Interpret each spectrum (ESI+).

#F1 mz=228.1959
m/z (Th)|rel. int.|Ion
228.1960|122|C13H26NO2+ precursor
193.1593|277|C13H21O+ (H2O + NH3 lost)
176.1518|103|
175.1485|686|C13H19+ (2 H2O + NH3 lost)
163.9403|215|
151.1483|118|C11H19+ (C2H7NO2 lost)
147.1172|135|C11H15+ (C2H11NO2 lost)
137.0966|91|
133.1015|244|C10H13+ (C3H13NO2 lost)
128.9511|102|
119.0858|182|C9H11+
111.0807|127|C7H11O+
109.1014|672|C8H13+
97.1013|297|C7H13+
97.0649|92|C6H9O+
95.0856|999|C7H11+
93.0700|122|C7H9+
83.0857|428|C6H11+
81.0701|425|C6H9+
69.0702|215|C5H9+
67.0546|278|C5H7+
55.0547|194|C4H7+
Call: Composition C13H26NO2+; not identified further. Class: Fatty Acyls. (p = 1.00). Retention time: 4.2 min.

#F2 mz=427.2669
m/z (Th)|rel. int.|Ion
427.2667|999|C21H40NaO7+ precursor
251.1283|22|
234.2750|9|
210.1208|17|
209.1174|138|C12H17O3+
195.2097|10|
159.9690|11|
155.8170|11|
91.8889|12|
Call: C21H40NaO7+; most likely C21H40O7 as [M+Na]+. No structure assigned. Class: Fatty Acyls. Another ion of the same compound would help confirm this. (p = 0.92). Retention time: 4.1 min.

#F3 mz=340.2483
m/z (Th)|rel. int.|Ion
340.2483|496|C19H34NO4+ precursor
338.3022|12|
298.0251|14|
281.1744|22|
259.1688|19|
179.1430|34|
161.1324|45|C12H17+
157.0496|12|
144.1021|27|
137.1329|33|
135.1171|23|
119.0857|21|
109.1015|16|
105.0701|12|
95.0856|58|C7H11+
86.0318|55|
85.0285|999|C4H5O2+
83.0857|20|
81.0700|65|C6H9+
69.0702|20|
67.0546|21|
60.0812|139|C3H10N+
Call: Lipid: CAR 12:2 (C19H33NO4, [M+H]+). Retention time: 4.1 min.

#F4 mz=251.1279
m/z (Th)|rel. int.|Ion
210.1209|139|
209.1176|999|C12H17O3+ (C2H2O lost)
154.0582|12|
153.0548|104|C8H9O3+ (C6H10O lost)
139.0394|62|C7H7O3+
135.0443|19|
57.0704|11|
Call: Composition C14H19O4+; not identified further. (p = 1.00). Retention time: 4.5 min.
Ranked candidates: CCCCCc1oc(CCC(=O)O)c(C(=O)O)c1C as [M+H-H2O]+ 0.12 | (7-methoxy-2,2-dimethyl-3,4-dihydrochromen-6-yl) acetate, COc1cc2c(cc1OC(C)=O)CCC(C)(C)O2 as [M+H]+ 0.10 | not listed 0.78

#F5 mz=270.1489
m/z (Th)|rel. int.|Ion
254.2480|124|
251.1997|11|
217.1585|15|
175.1485|12|
168.0891|131|
167.0858|999|C13H11+
165.0702|20|
158.0144|10|
152.0624|19|
135.0033|11|
123.1171|11|
114.9722|11|
107.0857|12|
100.0758|20|
97.0651|14|
95.0856|17|
91.8879|13|
81.0701|17|
69.0703|10|
Call: Composition C17H20NO2+; not identified further. (p = 0.94). Retention time: 4.4 min.
Ranked candidates for C17H16O2 [M+NH4]+: benzhydryl 2-methylprop-2-enoate, C=C(C)C(=O)OC(c1ccccc1)c1ccccc1 0.18 | benzhydryl cyclopropanecarboxylate, O=C(OC(c1ccccc1)c1ccccc1)C1CC1 0.05 | (4-phenylphenyl)methyl 2-methylprop-2-enoate, C=C(C)C(=O)OCc1ccc(-c2ccccc2)cc1 0.05 | benzhydryl (Z)-but-2-enoate, CC=CC(=O)OC(c1ccccc1)c1ccccc1 0.05 | (4-phenylphenyl)methyl but-2-enoate, CC=CC(=O)OCc1ccc(-c2ccccc2)cc1 0.04 | not listed 0.63

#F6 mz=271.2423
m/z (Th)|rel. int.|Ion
271.2422|999|C20H31+ precursor
237.1851|320|
215.1794|189|C16H23+ (C4H8 lost)
210.1210|94|
201.1641|150|C15H21+ (C5H10 lost)
191.1795|157|C14H23+ (C6H8 lost)
189.1644|96|C14H21+ (C6H10 lost)
175.1485|177|C13H19+ (C7H12 lost)
163.1483|185|C12H19+
161.1325|207|C12H17+
159.1173|104|C12H15+
149.1327|188|C11H17+
147.1171|185|C11H15+
135.1171|119|C10H15+
133.1015|111|C10H13+
123.1171|113|C9H15+
121.1015|323|C9H13+
119.0859|163|C9H11+
109.1014|393|C8H13+
107.0857|269|C8H11+
95.0856|311|C7H11+
81.0700|206|C6H9+
Call: Composition C20H31+; not identified further. (p = 0.99). Retention time: 4.5 min.

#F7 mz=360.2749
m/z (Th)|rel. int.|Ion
360.2747|463|C19H38NO5+ precursor
291.8756|13|
283.1912|24|
225.0718|14|
181.1592|25|
163.1481|23|
145.0499|78|C6H9O4+
144.1021|35|
121.1015|17|
107.0854|16|
103.0391|34|
99.0440|14|
97.1013|16|
97.0650|26|
95.0855|27|
93.0699|13|
86.0319|44|
85.0285|999|C4H5O2+
83.0857|22|
81.0700|32|
69.0703|15|
60.0813|114|C3H10N+
Call: [M+H]+ of CAR 12:0;O, C19H37NO5 (rule-based lipid annotation). Retention time: 4.0 min.

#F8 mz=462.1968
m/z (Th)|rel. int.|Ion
270.1418|11|
269.1383|74|C14H21O5+
268.2639|15|
252.1313|128|
251.1279|587|C14H19O4+
210.1210|137|
209.1176|999|C12H17O3+
Call: C20H32NO11+; most likely C20H28O11 as [M+NH4]+. No structure assigned. (p = 0.99). Retention time: 4.0 min.

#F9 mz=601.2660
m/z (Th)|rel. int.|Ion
304.1378|22|
303.1341|117|C16H19N2O4+
301.1566|30|
301.1190|20|
300.1429|208|
299.1392|999|C17H19N2O3+
286.1270|27|
285.1235|152|C16H17N2O3+
284.1152|13|
271.1442|44|C16H19N2O2+
257.1287|15|
255.1127|21|
243.1129|53|C14H15N2O2+
225.1022|13|
Call: Composition C33H37N4O7+; not identified further. Class: Tetrapyrroles and derivatives. (p = 0.95). Retention time: 4.2 min.

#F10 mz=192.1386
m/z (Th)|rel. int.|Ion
192.1387|812|C12H18NO+ precursor
149.0600|21|
147.9673|17|
146.0299|19|
135.0444|43|
130.0173|16|
129.0202|14|
128.0196|190|
125.9645|15|
120.0527|86|
119.0494|999|C8H7O+ (C4H11N lost)
116.0704|16|
110.0087|53|
109.0649|31|
107.9597|14|
105.0700|19|
100.0758|52|C5H10NO+ (C7H8 lost)
100.0244|16|
85.0287|15|
82.0139|16|
72.0447|43|C3H6NO+
58.0656|21|
Call: Composition C12H18NO+; not identified further. Class: Benzene and substituted derivatives. (p = 1.00). Retention time: 4.0 min.

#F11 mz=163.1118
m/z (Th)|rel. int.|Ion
163.1118|320|C11H15O+ precursor
139.9826|29|
136.0842|58|
135.0808|559|C9H11O+ (C2H4 lost)
119.9755|15|
118.9676|19|
117.0550|15|
116.9520|17|
108.0526|67|
107.0493|999|C7H7O+ (C4H8 lost)
100.0243|33|
Call: Composition C11H15O+; not identified further. (p = 1.00). Retention time: 3.9 min.
Ranked candidates for C11H16O2 [M+H-H2O]+: 1-(4-ethoxyphenyl)propan-1-ol, CCOc1ccc(C(O)CC)cc1 0.18 | not listed 0.82

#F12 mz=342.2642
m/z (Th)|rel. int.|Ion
342.2641|348|C19H36NO4+ precursor
284.1944|12|
283.1906|60|C16H27O4+ (C3H9N lost)
181.1590|35|
163.1481|50|C12H19+
144.1024|25|
121.1015|17|
112.0996|11|
107.0857|15|
97.1013|12|
97.0648|14|
95.0856|11|
86.0318|35|
85.0285|999|C4H5O2+
81.0701|17|
60.0813|119|C3H10N+
Call: Level 3: CAR 12:1 | C19H35NO4 | [M+H]+. Retention time: 4.3 min.

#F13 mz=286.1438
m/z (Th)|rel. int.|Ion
286.1438|677|C17H20NO3+ precursor
202.0585|147|
201.0552|999|C12H9O3+ (*C(=O)C=CC=Cc1ccc2c(c1)OCO2)
173.0600|38|C11H9O2+ (*C=CC=Cc1ccc2c(c1)OCO2)
171.0442|47|C11H7O2+
159.0441|14|C10H7O2+
151.0994|15|
143.0494|48|C10H7O+
136.0478|15|
135.0444|196|C8H7O2+
115.0544|30|C9H7+
112.0758|73|C6H10NO+ (*C(=O)N1CCCCC1)
86.0965|30|C5H12N+ (*N1CCCCC1)
84.0809|35|C5H10N+ tetrahydropyridinium (piperidine type)
69.0702|33|C5H9+
Call: [M+H]+ of Piperine (C17H19NO3); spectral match. O=C(C=CC=Cc1ccc2c(c1)OCO2)N1CCCCC1. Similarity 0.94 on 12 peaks. Retention time: 4.6 min.

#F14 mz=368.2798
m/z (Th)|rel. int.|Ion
368.2796|444|C21H38NO4+ precursor
324.0013|39|
283.0639|17|
264.9879|29|
250.0652|16|
239.0089|16|
207.1746|18|
189.1643|53|C14H21+
163.1485|16|
147.1173|18|
144.1022|19|
133.1015|28|
123.1171|46|C9H15+
119.0857|16|
109.1015|29|
95.0856|36|
86.0319|46|
85.0285|999|C4H5O2+
81.0700|44|C6H9+
69.0702|28|
67.0546|16|
60.0812|144|C3H10N+
Call: acylcarnitine; CAR 14:2; C21H37NO4; [M+H]+. Retention time: 4.5 min.

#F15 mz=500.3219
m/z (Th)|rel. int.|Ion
271.2421|682|C20H31+
215.1797|582|C16H23+
201.1644|316|C15H21+
187.1486|203|C14H19+
175.1486|371|C13H19+
163.1481|468|C12H19+
161.1326|474|C12H17+
159.1170|488|C12H15+
149.1327|641|C11H17+
147.1171|448|C11H15+
145.1015|261|C11H13+
135.1171|508|C10H15+
133.1015|252|C10H13+
123.1172|392|C9H15+
121.1014|777|C9H13+
119.0858|672|C9H11+
109.1014|999|C8H13+
107.0856|735|C8H11+
105.0700|287|C8H9+
95.0856|797|C7H11+
93.0700|466|C7H9+
81.0701|986|C6H9+
Call: C26H46NO8+; most likely C26H42O8 as [M+NH4]+. No structure assigned. (p = 0.96). Retention time: 4.5 min.

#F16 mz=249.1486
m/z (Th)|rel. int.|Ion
226.9544|140|
208.9443|327|
207.1018|173|C12H15O3+ (C3H6 lost)
189.1279|188|C13H17O+ (C2H4O2 lost)
175.1121|523|C12H15O+ (C3H6O2 lost)
175.0758|148|C11H11O2+ (C4H10O lost)
161.0961|147|C11H13O+ (C4H8O2 lost)
153.0548|142|C8H9O3+ (C7H12 lost)
149.0600|171|C9H9O2+
135.0808|999|C9H11O+
125.0906|243|
124.0873|161|
121.1013|350|C9H13+
121.0650|246|C8H9O+
119.0857|137|C9H11+
107.0857|255|C8H11+
107.0494|486|C7H7O+
93.0700|433|C7H9+
90.9766|131|
81.0701|119|C6H9+
59.0496|153|C3H7O+
55.0547|125|C4H7+
Call: Composition C15H21O3+; not identified further. (p = 1.00). Retention time: 4.3 min.

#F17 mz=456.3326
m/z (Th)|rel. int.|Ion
456.3321|508|C25H46NO6+ precursor
415.9989|66|
389.9742|76|
379.2486|173|C22H35O5+ (C3H11NO lost)
367.0263|78|
358.0311|71|
345.9823|110|
277.2161|155|C18H29O2+
252.8765|96|
214.7475|66|
196.1197|69|
184.8894|115|
147.1168|78|C11H15+
135.1171|173|C10H15+
121.1015|226|C9H13+
109.1014|61|C8H13+
95.0857|101|C7H11+
91.8883|175|
90.9767|156|
85.0285|999|C4H5O2+
67.0546|72|C5H7+
60.0813|184|C3H10N+
Call: Level 3: CAR 18:2;O2 | C25H45NO6 | [M+H]+. Retention time: 4.4 min.

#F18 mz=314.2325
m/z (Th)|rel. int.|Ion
314.2327|318|C17H32NO4+ precursor
297.1234|32|
269.1285|19|
256.1162|17|
255.1591|112|C14H23O4+ (C3H9N lost)
255.1131|78|
247.1277|17|
227.1181|23|
171.1384|21|
157.0496|23|
153.1274|42|C10H17O+
144.1021|20|
135.1171|42|C10H15+
97.0648|19|
94.0322|39|
86.0320|29|
85.0285|999|C4H5O2+
83.0856|16|
77.0058|54|
73.0287|18|
69.0702|38|
60.0812|93|C3H10N+
Call: CAR 10:1, C17H31NO4, [M+H]+; acylcarnitine by its class-specific fragments. Retention time: 3.8 min.

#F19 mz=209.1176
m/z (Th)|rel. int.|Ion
209.1176|999|C12H17O3+ precursor
193.1230|68|
167.1545|21|
154.0582|54|
153.0910|41|C9H13O2+ (C3H4O lost)
153.0548|466|C8H9O3+ (C4H8 lost)
151.1120|29|C10H15O+ (C2H2O2 lost)
151.0756|22|C9H11O2+ (C3H6O lost)
146.0304|27|
139.1234|23|
139.0394|324|C7H7O3+ (C5H10 lost)
135.0808|24|C9H11O+ (C3H6O2 lost)
135.0445|162|C8H7O2+ (C4H10O lost)
133.1013|21|C10H13+ (C2H4O3 lost)
121.1015|21|C9H13+ (C3H4O3 lost)
117.9597|113|
95.0856|31|C7H11+
85.0647|27|C5H9O+
84.9599|27|
81.0700|30|C6H9+
57.0704|140|C4H9+
55.0547|20|C4H7+
Call: Composition C12H17O3+; not identified further. (p = 0.99). Retention time: 4.5 min.

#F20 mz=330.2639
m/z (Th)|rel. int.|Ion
330.2643|349|C18H36NO4+ precursor
295.2270|249|C18H31O3+ (H2O + NH3 lost)
291.0272|158|
277.2161|163|C18H29O2+ (2 H2O + NH3 lost)
271.1906|148|C15H27O4+ (C3H9N lost)
266.8726|119|
226.8789|71|
184.0497|66|
163.1115|72|C11H15O+
139.1121|95|C9H15O+
121.1016|108|C9H13+
119.9435|66|
113.1224|66|
113.0964|112|C7H13O+
109.1016|91|C8H13+
95.0857|224|C7H11+
93.0701|69|C7H9+
90.9766|94|
85.1012|125|C6H13+
85.0648|82|C5H9O+
85.0286|999|C4H5O2+
60.0813|109|C3H10N+
Call: [M+H]+ of CAR 11:0, C18H35NO4 (rule-based lipid annotation). Retention time: 4.2 min.

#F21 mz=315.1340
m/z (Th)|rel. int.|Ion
315.1342|999|C17H19N2O4+ precursor
299.1391|63|
297.1239|72|C17H17N2O3+ (H2O lost)
287.1394|110|C16H19N2O3+ (CO lost)
269.1285|130|C16H17N2O2+ (CH2O2 lost)
256.1164|40|
255.1129|132|C15H15N2O2+ (C2H4O2 lost)
243.1128|87|C14H15N2O2+ (C3H4O2 lost)
227.1173|46|C14H15N2O+ (C3H4O3 lost)
213.1029|36|C13H13N2O+
191.0820|87|C10H11N2O2+
188.0711|34|C11H10NO2+
174.0918|47|C11H12NO+
150.0915|56|C9H12NO+
148.0758|46|C9H10NO+
136.0760|47|C8H10NO+
135.1172|42|C10H15+
91.8901|45|
91.8872|44|
86.0319|65|
85.0286|764|C4H5O2+
60.0813|85|C3H10N+
Call: Composition C17H19N2O4+; not identified further. (p = 0.97). Retention time: 3.9 min.

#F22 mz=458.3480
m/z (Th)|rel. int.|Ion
458.3478|399|C25H48NO6+ precursor
381.2625|63|
351.2801|59|
317.9647|59|
315.2535|153|C18H35O4+
146.9339|53|
138.9886|48|
109.1013|73|C8H13+
90.9767|125|
85.0285|999|C4H5O2+
67.0547|52|C5H7+
60.8970|47|
60.0812|175|C3H10N+
Call: [M+H]+ of CAR 18:1;O2, C25H47NO6 (rule-based lipid annotation). The places of the oxygens and of any double bond are not determined. Retention time: 4.6 min.

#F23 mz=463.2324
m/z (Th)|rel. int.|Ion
288.2040|111|
287.2007|480|C19H27O2+
285.1849|44|C19H25O2+
245.1537|161|C16H21O2+
231.1380|58|C15H19O2+
217.1224|242|C14H17O2+
206.1260|123|
205.1226|802|C13H17O2+
192.1104|137|
191.1071|999|C12H15O2+
165.0912|158|C10H13O2+
163.0754|85|C10H11O2+
159.0288|90|C6H7O5+
149.0599|83|C9H9O2+
142.0219|50|
141.0186|809|C6H5O4+
131.0343|58|C5H7O4+
113.0235|164|C5H5O3+
103.0391|51|C4H7O3+
95.0128|92|C5H3O2+
85.0285|240|C4H5O2+
73.0287|66|C3H5O2+
Call: Composition C25H35O8+; not identified further. (p = 0.98). Retention time: 4.6 min.

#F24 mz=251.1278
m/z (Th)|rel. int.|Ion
251.1281|12|C14H19O4+ precursor
234.1207|131|
233.1173|687|C14H17O3+ (H2O lost)
210.1210|29|
209.1175|167|C12H17O3+ (C2H2O lost)
206.1260|132|
205.1227|899|C13H17O2+ (CH2O2 lost)
184.8896|11|
177.0913|16|
153.0548|13|
150.0632|95|
149.0599|999|C9H9O2+
121.0286|105|C7H5O2+
69.0338|17|
Call: Composition C14H19O4+; not identified further. Class: Organooxygen compounds. (p = 1.00). Retention time: 4.1 min.

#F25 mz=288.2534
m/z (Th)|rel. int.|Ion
288.2534|130|C16H34NO3+ precursor
271.1726|16|
270.2429|27|C16H32NO2+ (H2O lost)
228.2038|29|
227.2006|187|C14H27O2+ (C2H7NO lost)
220.9354|12|
184.2064|21|
171.9934|12|
114.9718|11|
109.1014|31|C8H13+
107.0897|45|
106.0864|999|C4H12NO2+
97.1012|12|
95.0856|42|C7H11+
90.9767|33|
89.0790|28|
88.0758|530|C4H10NO+
83.0855|14|C6H11+
81.0701|12|C6H9+
70.0654|75|C4H8N+
67.0546|16|C5H7+
57.0704|25|C4H9+
Call: Lauryl diethanolamide, C16H33NO3, [M+H]+, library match (level 2). SMILES CCCCCCCCCCCC(=O)N(CCO)CCO Branching and double-bond position are not determined by this spectrum. Class: Fatty Acyls. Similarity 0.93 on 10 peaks. Retention time: 4.7 min.

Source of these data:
Organism: Homo sapiens
MS platform: Q Exactive
Study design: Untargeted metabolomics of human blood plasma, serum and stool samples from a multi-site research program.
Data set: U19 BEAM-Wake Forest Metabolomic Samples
Tags: Serum, Plasma, Fecal
